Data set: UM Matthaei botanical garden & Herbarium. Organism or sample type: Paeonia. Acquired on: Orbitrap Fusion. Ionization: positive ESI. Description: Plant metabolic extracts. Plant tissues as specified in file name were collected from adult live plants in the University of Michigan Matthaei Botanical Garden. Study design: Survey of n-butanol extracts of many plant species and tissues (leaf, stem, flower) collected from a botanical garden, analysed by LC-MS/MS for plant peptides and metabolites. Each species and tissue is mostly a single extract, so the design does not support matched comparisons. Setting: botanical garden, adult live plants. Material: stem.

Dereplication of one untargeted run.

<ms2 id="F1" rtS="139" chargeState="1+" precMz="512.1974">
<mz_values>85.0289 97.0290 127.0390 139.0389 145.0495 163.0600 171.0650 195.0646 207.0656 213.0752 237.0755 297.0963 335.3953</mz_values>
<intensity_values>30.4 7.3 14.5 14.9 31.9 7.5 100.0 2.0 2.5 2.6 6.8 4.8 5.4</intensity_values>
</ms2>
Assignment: C20H34NO14+; most likely C20H30O14 as [M+NH4]+. No structure assigned. Class: Organooxygen compounds.
Peak assignments: 237.0755 C12H13O5+; 171.0650 C8H11O4+; 163.0600 C6H11O5+; 145.0495 C6H9O4+; 139.0389 C7H7O3+; 127.0390 C6H7O3+; 97.0290 C5H5O2+; 85.0289 C4H5O2+

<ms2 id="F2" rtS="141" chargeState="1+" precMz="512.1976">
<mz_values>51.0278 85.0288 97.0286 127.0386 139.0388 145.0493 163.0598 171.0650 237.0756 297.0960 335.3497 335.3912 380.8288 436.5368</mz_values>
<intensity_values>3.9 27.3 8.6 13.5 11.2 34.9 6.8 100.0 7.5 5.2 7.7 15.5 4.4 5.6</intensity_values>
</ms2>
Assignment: C20H34NO14+; most likely C20H30O14 as [M+NH4]+. No structure assigned. Class: Organooxygen compounds.
Peak assignments: 237.0756 C12H13O5+; 171.0650 C8H11O4+; 163.0598 C6H11O5+; 145.0493 C6H9O4+; 139.0388 C7H7O3+; 127.0386 C6H7O3+; 97.0286 C5H5O2+; 85.0288 C4H5O2+

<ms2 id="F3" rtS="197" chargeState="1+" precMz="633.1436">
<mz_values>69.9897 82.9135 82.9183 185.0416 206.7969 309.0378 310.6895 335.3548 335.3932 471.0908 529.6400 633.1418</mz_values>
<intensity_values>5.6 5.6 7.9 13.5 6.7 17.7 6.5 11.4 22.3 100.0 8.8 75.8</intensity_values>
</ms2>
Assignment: The ion is C27H30NaO16+. This ion alone may not settle the call.
Peak assignments: 633.1418 C27H30NaO16+ precursor; 471.0908 C21H20NaO11+; 309.0378 C15H10NaO6+; 185.0416 C6H10NaO5+

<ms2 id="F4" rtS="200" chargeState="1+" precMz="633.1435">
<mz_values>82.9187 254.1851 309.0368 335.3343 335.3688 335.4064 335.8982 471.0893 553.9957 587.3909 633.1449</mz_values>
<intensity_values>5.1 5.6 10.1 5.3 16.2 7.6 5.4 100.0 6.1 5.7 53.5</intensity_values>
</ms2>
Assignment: The ion is C27H30NaO16+. This ion alone may not settle the call.
Peak assignments: 633.1449 C27H30NaO16+ precursor; 471.0893 C21H20NaO11+; 309.0368 C15H10NaO6+

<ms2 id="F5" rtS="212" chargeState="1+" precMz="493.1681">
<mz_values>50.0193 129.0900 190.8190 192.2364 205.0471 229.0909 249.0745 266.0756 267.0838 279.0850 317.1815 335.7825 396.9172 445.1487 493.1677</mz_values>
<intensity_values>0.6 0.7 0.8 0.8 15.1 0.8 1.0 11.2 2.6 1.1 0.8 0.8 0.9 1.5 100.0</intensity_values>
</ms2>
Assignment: C22H30NaO11+; most likely C22H30O11 as [M+Na]+. No structure assigned.
Ranked candidates for C22H30O11 [M+Na]+: 0.18 COc1cc(C(O)C(CO)Oc2c(OC)cc(C(O)C(O)CO)cc2OC)cc(OC)c1O (in silico); 0.82 not listed
Peak assignments: 493.1677 C22H30NaO11+ precursor; 445.1487 C21H26NaO9+ (loss of CH4O2); 279.0850 C12H16NaO6+; 267.0838 C11H16NaO6+; 266.0756 C11H15NaO6+•; 249.0745 C11H14NaO5+; 229.0909 C7H17O8+; 205.0471 C9H10NaO4+

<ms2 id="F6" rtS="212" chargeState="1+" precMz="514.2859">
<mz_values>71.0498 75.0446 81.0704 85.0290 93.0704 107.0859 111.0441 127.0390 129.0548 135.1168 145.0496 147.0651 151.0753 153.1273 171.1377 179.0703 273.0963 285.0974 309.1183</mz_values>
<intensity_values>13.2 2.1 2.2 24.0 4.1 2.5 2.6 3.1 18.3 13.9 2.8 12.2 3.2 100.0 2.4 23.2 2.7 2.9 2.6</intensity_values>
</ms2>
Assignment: C22H44NO12+; most likely C22H40O12 as [M+NH4]+. No structure assigned.
Peak assignments: 179.0703 C10H11O3+; 153.1273 C10H17O+; 147.0651 C6H11O4+; 135.1168 C10H15+; 129.0548 C6H9O3+; 93.0704 C7H9+; 85.0290 C4H5O2+; 71.0498 C4H7O+

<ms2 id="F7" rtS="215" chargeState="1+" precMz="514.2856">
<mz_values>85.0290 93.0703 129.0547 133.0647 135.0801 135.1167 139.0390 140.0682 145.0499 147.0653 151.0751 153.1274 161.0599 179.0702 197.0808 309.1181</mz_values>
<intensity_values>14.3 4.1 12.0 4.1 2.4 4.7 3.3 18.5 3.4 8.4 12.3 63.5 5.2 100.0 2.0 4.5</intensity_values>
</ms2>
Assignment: C22H44NO12+; most likely C22H40O12 as [M+NH4]+. No structure assigned.
Peak assignments: 309.1181 C12H21O9+; 179.0702 C10H11O3+; 161.0599 C10H9O2+; 153.1274 C10H17O+; 151.0751 C9H11O2+; 147.0653 C6H11O4+; 135.1167 C10H15+; 133.0647 C9H9O+; 129.0547 C6H9O3+; 93.0703 C7H9+; 85.0290 C4H5O2+

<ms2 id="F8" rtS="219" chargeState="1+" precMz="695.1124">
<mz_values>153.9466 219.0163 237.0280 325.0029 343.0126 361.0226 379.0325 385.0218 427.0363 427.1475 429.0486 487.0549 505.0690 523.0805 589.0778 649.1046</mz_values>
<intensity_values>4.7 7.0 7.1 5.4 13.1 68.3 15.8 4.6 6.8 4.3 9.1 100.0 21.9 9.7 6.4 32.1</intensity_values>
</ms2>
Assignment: Unassigned.

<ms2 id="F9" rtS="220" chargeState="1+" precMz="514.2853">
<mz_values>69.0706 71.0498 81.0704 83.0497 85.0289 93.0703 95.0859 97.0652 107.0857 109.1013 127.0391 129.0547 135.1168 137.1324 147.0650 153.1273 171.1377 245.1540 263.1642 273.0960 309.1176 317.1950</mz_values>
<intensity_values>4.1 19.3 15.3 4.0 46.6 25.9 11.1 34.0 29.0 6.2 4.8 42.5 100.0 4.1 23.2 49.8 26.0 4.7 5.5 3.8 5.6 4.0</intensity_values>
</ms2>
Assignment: C22H44NO12+; most likely C22H40O12 as [M+NH4]+. No structure assigned.
Peak assignments: 317.1950 C16H29O6+; 309.1176 C12H21O9+; 263.1642 C16H23O3+; 245.1540 C16H21O2+; 171.1377 C10H19O2+; 153.1273 C10H17O+; 147.0650 C6H11O4+; 137.1324 C10H17+; 135.1168 C10H15+; 129.0547 C6H9O3+; 127.0391 C6H7O3+; 109.1013 C8H13+; 107.0857 C8H11+; 97.0652 C6H9O+; 95.0859 C7H11+; 93.0703 C7H9+; 85.0289 C4H5O2+; 81.0704 C6H9+; 71.0498 C4H7O+; 69.0706 C5H9+

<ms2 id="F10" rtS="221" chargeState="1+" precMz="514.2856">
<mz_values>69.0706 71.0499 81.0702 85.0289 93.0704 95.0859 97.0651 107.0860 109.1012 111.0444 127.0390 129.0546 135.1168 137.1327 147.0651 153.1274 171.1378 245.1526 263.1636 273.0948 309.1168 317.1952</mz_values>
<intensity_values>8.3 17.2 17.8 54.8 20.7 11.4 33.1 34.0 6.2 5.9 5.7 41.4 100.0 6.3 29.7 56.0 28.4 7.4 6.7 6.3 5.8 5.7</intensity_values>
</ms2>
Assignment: C22H44NO12+; most likely C22H40O12 as [M+NH4]+. No structure assigned.
Peak assignments: 317.1952 C16H29O6+; 309.1168 C12H21O9+; 263.1636 C16H23O3+; 245.1526 C16H21O2+; 171.1378 C10H19O2+; 153.1274 C10H17O+; 147.0651 C6H11O4+; 137.1327 C10H17+; 135.1168 C10H15+; 129.0546 C6H9O3+; 127.0390 C6H7O3+; 111.0444 C6H7O2+; 109.1012 C8H13+; 107.0860 C8H11+; 97.0651 C6H9O+; 95.0859 C7H11+; 93.0704 C7H9+; 85.0289 C4H5O2+; 81.0702 C6H9+; 71.0499 C4H7O+; 69.0706 C5H9+

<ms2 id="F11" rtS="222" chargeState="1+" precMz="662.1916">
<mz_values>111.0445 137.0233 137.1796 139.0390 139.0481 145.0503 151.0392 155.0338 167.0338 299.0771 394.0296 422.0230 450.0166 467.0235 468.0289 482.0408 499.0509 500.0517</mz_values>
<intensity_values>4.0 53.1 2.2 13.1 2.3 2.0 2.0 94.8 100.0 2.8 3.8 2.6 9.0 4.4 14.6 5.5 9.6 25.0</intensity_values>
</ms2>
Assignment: The ion is C27H36NO18+.
Peak assignments: 500.0517 C15H18NO18+; 482.0408 C15H16NO17+; 450.0166 C14H12NO16+; 167.0338 C8H7O4+; 155.0338 C7H7O4+; 139.0390 C7H7O3+; 137.0233 C7H5O3+; 111.0445 C6H7O2+

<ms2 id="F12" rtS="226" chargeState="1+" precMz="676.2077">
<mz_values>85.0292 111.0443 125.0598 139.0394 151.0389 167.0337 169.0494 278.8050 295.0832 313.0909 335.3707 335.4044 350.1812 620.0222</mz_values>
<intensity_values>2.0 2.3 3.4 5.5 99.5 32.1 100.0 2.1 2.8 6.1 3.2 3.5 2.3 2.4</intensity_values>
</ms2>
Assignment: C28H38NO18+; most likely C28H34O18 as [M+NH4]+. No structure assigned.
Peak assignments: 313.0909 C14H17O8+; 169.0494 C8H9O4+; 167.0337 C8H7O4+; 151.0389 C8H7O3+; 139.0394 C7H7O3+

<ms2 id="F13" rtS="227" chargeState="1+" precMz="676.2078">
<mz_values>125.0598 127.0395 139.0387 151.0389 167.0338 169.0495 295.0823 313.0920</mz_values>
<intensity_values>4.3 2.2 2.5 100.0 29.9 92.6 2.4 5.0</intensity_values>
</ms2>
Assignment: C28H38NO18+; most likely C28H34O18 as [M+NH4]+. No structure assigned.
Peak assignments: 313.0920 C14H17O8+; 169.0495 C8H9O4+; 167.0338 C8H7O4+; 151.0389 C8H7O3+; 125.0598 C7H9O2+

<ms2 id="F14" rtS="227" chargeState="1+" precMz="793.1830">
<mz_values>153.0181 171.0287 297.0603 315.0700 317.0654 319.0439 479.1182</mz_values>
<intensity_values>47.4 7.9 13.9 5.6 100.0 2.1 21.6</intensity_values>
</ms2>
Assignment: C35H37O21+; most likely C35H36O21 as [M+H]+. No structure assigned. Class: Flavonoids.
Peak assignments: 479.1182 C22H23O12+; 317.0654 C16H13O7+; 315.0700 C13H15O9+; 297.0603 C13H13O8+; 171.0287 C7H7O5+; 153.0181 C7H5O4+

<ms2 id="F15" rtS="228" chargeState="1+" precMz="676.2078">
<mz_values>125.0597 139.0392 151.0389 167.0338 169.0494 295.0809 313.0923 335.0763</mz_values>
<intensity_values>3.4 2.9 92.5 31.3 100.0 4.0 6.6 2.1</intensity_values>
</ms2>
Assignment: C28H38NO18+; most likely C28H34O18 as [M+NH4]+. No structure assigned.
Peak assignments: 313.0923 C14H17O8+; 295.0809 C14H15O7+; 169.0494 C8H9O4+; 167.0338 C8H7O4+; 151.0389 C8H7O3+

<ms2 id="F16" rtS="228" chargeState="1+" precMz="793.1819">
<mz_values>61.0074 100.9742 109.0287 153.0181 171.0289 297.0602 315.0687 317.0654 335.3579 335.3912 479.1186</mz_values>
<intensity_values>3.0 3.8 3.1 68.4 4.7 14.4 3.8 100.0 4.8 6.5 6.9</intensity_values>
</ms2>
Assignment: C35H37O21+; most likely C35H36O21 as [M+H]+. No structure assigned. Class: Flavonoids.
Peak assignments: 479.1186 C22H23O12+; 317.0654 C16H13O7+; 297.0602 C13H13O8+; 171.0289 C7H7O5+; 153.0181 C7H5O4+

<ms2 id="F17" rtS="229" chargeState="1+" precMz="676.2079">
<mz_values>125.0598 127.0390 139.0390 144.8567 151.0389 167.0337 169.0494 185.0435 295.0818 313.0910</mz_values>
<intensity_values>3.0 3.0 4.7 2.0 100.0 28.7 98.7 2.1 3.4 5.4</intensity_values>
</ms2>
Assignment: C28H38NO18+; most likely C28H34O18 as [M+NH4]+. No structure assigned.
Peak assignments: 313.0910 C14H17O8+; 169.0494 C8H9O4+; 167.0337 C8H7O4+; 151.0389 C8H7O3+; 139.0390 C7H7O3+

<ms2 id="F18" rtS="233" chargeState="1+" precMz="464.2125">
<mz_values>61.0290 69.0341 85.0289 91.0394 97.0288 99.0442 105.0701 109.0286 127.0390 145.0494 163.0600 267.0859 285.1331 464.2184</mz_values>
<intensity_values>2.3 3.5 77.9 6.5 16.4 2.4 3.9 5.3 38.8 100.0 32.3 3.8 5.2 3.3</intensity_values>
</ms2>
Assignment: C20H34NO11+; most likely C20H30O11 as [M+NH4]+. No structure assigned. Class: Organooxygen compounds.
Ranked candidates for C20H30O11 [M+NH4]+: 0.13 OCC1OC(OCC2OC(OCCc3ccccc3)C(O)C(O)C2O)C(O)C(O)C1O; 0.07 Phenethyl sophoroside, OCC1OC(OC2C(OCCc3ccccc3)OC(CO)C(O)C2O)C(O)C(O)C1O; 0.80 not listed
Peak assignments: 464.2184 C20H34NO11+ precursor; 285.1331 C14H21O6+; 163.0600 C6H11O5+; 145.0494 C6H9O4+; 127.0390 C6H7O3+; 109.0286 C6H5O2+; 97.0288 C5H5O2+; 91.0394 C3H7O3+; 85.0289 C4H5O2+

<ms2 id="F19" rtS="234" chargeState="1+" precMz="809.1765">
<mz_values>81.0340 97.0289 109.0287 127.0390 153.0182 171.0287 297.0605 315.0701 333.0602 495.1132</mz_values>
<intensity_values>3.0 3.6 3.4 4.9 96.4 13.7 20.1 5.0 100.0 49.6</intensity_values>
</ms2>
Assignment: C35H37O22+; most likely C35H36O22 as [M+H]+. No structure assigned. Class: Flavonoids.
Peak assignments: 495.1132 C22H23O13+; 333.0602 C16H13O8+; 315.0701 C13H15O9+; 297.0605 C13H13O8+; 171.0287 C7H7O5+; 153.0182 C7H5O4+; 127.0390 C6H7O3+

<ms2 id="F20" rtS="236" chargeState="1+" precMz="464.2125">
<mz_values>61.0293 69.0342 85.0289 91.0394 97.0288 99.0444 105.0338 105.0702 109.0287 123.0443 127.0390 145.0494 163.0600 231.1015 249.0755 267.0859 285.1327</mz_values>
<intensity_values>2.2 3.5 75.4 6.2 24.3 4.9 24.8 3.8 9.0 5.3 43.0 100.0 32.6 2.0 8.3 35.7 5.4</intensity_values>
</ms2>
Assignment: C20H34NO11+; most likely C20H30O11 as [M+NH4]+. No structure assigned. Class: Organooxygen compounds.
Ranked candidates for C20H30O11 [M+NH4]+: 0.13 OCC1OC(OCC2OC(OCCc3ccccc3)C(O)C(O)C2O)C(O)C(O)C1O; 0.07 Phenethyl sophoroside, OCC1OC(OC2C(OCCc3ccccc3)OC(CO)C(O)C2O)C(O)C(O)C1O; 0.80 not listed
Peak assignments: 285.1327 C14H21O6+; 249.0755 C13H13O5+; 163.0600 C6H11O5+; 145.0494 C6H9O4+; 127.0390 C6H7O3+; 123.0443 C7H7O2+; 109.0287 C6H5O2+; 105.0338 C7H5O+; 99.0444 C5H7O2+; 97.0288 C5H5O2+; 91.0394 C3H7O3+; 85.0289 C4H5O2+

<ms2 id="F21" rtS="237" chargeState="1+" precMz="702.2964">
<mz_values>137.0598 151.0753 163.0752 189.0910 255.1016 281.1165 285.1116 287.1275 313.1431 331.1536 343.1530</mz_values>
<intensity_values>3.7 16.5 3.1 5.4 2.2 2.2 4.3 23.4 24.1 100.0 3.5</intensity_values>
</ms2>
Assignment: C32H48NO16+; most likely C32H44O16 as [M+NH4]+. No structure assigned.
Peak assignments: 331.1536 C19H23O5+; 313.1431 C19H21O4+; 287.1275 C17H19O4+; 285.1116 C17H17O4+; 189.0910 C12H13O2+; 151.0753 C9H11O2+

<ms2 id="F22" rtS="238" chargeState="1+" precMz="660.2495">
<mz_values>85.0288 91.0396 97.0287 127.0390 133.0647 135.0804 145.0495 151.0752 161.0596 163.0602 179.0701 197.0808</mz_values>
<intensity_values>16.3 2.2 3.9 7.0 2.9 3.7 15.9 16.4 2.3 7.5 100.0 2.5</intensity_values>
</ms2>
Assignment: C29H42NO16+; most likely C29H38O16 as [M+NH4]+. No structure assigned.
Ranked candidates for C29H38O16 [M+NH4]+: 0.13 CC12CC3(O)OC(O1)C1(COC(=O)c4ccccc4)C3CC21OC1OC(COC2OC(CO)C(O)C(O)C2O)C(O)C(O)C1O; 0.06 CC12CC(O)C3CC1(OC1OC(COC4OC(CO)C(O)C(O)C4O)C(O)C(O)C1O)C3(COC(=O)c1ccccc1)C(=O)O2; 0.81 not listed
Peak assignments: 179.0701 C10H11O3+; 163.0602 C6H11O5+; 151.0752 C9H11O2+; 145.0495 C6H9O4+; 127.0390 C6H7O3+; 85.0288 C4H5O2+

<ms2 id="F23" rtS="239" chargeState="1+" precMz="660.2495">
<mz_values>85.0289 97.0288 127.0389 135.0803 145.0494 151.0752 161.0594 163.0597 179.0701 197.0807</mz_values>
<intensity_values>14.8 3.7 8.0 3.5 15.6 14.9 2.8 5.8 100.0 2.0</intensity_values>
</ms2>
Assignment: C29H42NO16+; most likely C29H38O16 as [M+NH4]+. No structure assigned.
Ranked candidates for C29H38O16 [M+NH4]+: 0.13 CC12CC3(O)OC(O1)C1(COC(=O)c4ccccc4)C3CC21OC1OC(COC2OC(CO)C(O)C(O)C2O)C(O)C(O)C1O; 0.06 CC12CC(O)C3CC1(OC1OC(COC4OC(CO)C(O)C(O)C4O)C(O)C(O)C1O)C3(COC(=O)c1ccccc1)C(=O)O2; 0.81 not listed
Peak assignments: 179.0701 C10H11O3+; 163.0597 C6H11O5+; 151.0752 C9H11O2+; 145.0494 C6H9O4+; 127.0389 C6H7O3+; 85.0289 C4H5O2+

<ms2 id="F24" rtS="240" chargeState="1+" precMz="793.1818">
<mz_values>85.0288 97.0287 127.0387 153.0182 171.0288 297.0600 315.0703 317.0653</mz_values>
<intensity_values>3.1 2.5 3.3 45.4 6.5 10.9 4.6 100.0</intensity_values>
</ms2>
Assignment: The ion is C35H37O21+. Class: Flavonoids.
Peak assignments: 317.0653 C16H13O7+; 315.0703 C13H15O9+; 297.0600 C13H13O8+; 171.0288 C7H7O5+; 153.0182 C7H5O4+

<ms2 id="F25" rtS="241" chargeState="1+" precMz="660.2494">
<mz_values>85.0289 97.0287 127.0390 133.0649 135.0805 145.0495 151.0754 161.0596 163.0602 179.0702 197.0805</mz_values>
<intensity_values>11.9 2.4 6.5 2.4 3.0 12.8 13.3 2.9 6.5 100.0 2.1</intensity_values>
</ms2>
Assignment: C29H42NO16+; most likely C29H38O16 as [M+NH4]+. No structure assigned.
Ranked candidates for C29H38O16 [M+NH4]+: 0.13 CC12CC3(O)OC(O1)C1(COC(=O)c4ccccc4)C3CC21OC1OC(COC2OC(CO)C(O)C(O)C2O)C(O)C(O)C1O; 0.06 CC12CC(O)C3CC1(OC1OC(COC4OC(CO)C(O)C(O)C4O)C(O)C(O)C1O)C3(COC(=O)c1ccccc1)C(=O)O2; 0.81 not listed
Peak assignments: 179.0702 C10H11O3+; 163.0602 C6H11O5+; 151.0754 C9H11O2+; 145.0495 C6H9O4+; 127.0390 C6H7O3+; 85.0289 C4H5O2+
